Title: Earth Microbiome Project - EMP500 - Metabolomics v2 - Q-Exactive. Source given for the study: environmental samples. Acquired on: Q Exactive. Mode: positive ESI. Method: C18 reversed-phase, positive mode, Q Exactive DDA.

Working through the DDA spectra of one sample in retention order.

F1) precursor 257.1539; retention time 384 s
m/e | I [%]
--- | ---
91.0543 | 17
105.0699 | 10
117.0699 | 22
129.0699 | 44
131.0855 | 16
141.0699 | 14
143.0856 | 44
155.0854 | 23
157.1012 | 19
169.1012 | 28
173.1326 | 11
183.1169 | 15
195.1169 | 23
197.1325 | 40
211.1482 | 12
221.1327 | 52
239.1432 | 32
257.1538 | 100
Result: Composition C17H21O2+; not identified further. Estimated probability 0.99.

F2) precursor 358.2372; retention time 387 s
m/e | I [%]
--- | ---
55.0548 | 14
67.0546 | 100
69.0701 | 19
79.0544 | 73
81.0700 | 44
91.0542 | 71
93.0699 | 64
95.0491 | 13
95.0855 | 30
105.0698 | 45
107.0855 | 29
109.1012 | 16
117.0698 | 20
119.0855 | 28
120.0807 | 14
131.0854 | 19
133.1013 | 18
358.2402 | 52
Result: Unknown.

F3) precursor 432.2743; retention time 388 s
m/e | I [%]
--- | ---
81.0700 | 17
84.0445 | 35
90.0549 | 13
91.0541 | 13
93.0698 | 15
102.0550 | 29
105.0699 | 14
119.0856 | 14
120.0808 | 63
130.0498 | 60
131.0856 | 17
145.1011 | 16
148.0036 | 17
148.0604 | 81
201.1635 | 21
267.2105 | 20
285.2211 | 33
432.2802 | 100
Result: C25H37NO5, [M+H]+: FA 20:5 amide of glutamic acid or an isomer (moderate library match).

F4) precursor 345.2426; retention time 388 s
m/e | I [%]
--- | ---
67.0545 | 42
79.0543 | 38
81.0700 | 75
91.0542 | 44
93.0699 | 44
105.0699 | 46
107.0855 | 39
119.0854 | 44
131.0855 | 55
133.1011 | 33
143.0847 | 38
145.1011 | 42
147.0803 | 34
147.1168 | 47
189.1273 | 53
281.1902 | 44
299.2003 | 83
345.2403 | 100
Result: No annotation.

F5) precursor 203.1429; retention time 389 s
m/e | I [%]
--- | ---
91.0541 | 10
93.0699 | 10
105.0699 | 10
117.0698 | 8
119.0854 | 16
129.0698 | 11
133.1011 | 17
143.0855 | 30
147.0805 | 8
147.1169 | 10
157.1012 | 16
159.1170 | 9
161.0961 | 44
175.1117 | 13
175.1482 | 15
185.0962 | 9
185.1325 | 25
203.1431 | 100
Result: Composition C14H19O+; not identified further. Estimated probability 1.00.

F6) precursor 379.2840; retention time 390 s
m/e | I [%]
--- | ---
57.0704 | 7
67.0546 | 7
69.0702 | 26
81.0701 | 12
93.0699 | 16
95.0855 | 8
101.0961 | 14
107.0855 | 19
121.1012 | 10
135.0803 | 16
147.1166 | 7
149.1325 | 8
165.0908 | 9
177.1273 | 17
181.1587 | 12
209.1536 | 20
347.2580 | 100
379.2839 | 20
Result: Composition C23H39O4+; not identified further. Estimated probability 0.99.

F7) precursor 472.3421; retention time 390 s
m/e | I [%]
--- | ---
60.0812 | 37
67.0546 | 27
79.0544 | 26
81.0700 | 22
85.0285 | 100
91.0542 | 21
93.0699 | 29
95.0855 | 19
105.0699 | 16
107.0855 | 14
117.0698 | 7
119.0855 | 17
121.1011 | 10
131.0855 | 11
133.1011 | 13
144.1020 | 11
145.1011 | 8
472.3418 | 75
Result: Composition C29H46NO4+; not identified further. Estimated probability 1.00.

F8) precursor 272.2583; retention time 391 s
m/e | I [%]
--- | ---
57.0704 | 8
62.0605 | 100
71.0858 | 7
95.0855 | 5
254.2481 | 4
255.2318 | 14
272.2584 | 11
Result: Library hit: Myristoyl Ethanolamide; C16H33NO2; [M+H]+; CCCCCCCCCCCCCC(=O)NCCO. The spectrum does not place double bonds or branches.

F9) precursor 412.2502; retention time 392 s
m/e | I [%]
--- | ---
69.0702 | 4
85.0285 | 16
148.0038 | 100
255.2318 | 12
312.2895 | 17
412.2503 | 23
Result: No confident match or formula.

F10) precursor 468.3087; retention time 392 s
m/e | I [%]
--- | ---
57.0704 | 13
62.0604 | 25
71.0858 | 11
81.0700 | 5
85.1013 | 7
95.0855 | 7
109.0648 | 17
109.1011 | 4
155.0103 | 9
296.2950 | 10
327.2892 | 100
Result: lysophosphatidylethanolamine; LPE 17:0; C22H46NO7P; [M+H]+. Branching and the place of the chain on the backbone are not determined.

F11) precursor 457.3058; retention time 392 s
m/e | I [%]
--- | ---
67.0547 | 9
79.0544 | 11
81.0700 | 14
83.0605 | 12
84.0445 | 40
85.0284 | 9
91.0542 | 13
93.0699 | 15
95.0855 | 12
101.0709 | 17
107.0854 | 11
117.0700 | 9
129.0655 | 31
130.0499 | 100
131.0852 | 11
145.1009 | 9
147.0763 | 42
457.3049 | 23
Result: C27H41N2O4+; most likely C27H40N2O4 as [M+H]+. No structure assigned. Likely class: Carboxylic acids and derivatives. Estimated probability 0.92.

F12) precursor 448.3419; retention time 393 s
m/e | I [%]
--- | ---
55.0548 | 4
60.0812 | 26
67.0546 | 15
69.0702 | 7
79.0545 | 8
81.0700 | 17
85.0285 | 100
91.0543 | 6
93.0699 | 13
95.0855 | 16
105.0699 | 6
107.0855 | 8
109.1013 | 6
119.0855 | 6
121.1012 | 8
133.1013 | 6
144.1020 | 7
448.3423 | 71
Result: Lipid CAR 20:4 (C27H45NO4, [M+H]+), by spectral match. (acylcarnitine)

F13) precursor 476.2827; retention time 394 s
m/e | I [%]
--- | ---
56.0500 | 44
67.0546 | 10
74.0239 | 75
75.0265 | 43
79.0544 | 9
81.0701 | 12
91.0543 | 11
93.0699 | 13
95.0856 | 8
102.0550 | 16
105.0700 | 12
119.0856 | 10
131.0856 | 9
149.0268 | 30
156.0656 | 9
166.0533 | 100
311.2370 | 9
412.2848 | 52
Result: C27H42NO4S+; most likely C27H41NO4S as [M+H]+. No structure assigned. Likely class: Carboxylic acids and derivatives. Estimated probability 0.91.

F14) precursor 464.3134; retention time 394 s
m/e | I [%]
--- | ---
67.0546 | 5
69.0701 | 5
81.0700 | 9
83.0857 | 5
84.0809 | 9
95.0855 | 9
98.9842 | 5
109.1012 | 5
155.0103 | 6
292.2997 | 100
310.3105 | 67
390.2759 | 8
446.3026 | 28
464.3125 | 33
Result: C23H47NO6P+; most likely C23H46NO6P as [M+H]+. No structure assigned. Likely class: Glycerophospholipids. Estimated probability 0.97.
Chance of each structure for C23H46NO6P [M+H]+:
- CCCCCC=CCC=CCCCCCCCCNCCOP(=O)(O)OCC(O)CO (in silico): 0.13
- something else: 0.87

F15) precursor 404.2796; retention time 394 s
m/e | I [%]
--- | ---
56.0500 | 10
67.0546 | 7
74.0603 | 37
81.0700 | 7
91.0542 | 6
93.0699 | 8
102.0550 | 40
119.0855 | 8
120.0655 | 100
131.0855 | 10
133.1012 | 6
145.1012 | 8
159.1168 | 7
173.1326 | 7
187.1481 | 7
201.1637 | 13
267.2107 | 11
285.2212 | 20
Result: C24H37NO4, [M+H]+: FA 20:5 amide of threonine or an isomer (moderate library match). The chain is known only by its carbons and double bonds. (N-acyl amide)

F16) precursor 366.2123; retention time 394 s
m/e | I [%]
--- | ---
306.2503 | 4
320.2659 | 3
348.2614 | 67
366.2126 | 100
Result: Unassigned.

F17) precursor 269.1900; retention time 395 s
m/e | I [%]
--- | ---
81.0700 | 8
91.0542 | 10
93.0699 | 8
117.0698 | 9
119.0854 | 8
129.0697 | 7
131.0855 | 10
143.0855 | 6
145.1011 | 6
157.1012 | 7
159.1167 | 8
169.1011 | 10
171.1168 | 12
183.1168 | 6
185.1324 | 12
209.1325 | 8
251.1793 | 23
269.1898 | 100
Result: Composition C19H25O+; not identified further. Estimated probability 1.00.
Chance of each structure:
- CC12CCC(O)CC1=CCC1=C2CCC2(C)C(=O)CCC12 as [M+H-H2O]+: 0.14
- CC12CCC3C(C=CC4=CC=CCC43C)C1CCC2=O as [M+H]+: 0.13
- something else: 0.73

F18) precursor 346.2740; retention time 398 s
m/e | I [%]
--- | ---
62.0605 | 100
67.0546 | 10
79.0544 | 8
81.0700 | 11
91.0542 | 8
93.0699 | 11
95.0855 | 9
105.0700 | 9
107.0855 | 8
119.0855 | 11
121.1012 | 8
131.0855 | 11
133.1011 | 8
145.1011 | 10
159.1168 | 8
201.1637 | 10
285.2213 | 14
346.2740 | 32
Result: Level 3: NAE 20:5 | C22H35NO2 | [M+H]+.

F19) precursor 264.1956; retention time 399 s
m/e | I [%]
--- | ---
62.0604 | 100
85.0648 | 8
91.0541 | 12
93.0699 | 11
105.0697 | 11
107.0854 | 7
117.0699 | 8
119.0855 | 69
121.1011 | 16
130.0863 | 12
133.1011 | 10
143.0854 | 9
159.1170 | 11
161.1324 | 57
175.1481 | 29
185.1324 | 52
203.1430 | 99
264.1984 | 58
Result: Lipid: NAE 14:4 (C16H25NO2, [M+H]+).

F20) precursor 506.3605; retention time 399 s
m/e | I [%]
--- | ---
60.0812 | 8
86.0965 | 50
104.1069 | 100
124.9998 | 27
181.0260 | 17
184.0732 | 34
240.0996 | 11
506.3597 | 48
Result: [M+H]+ of LPC O-18:2, C26H52NO6P. Estimated probability 0.92.
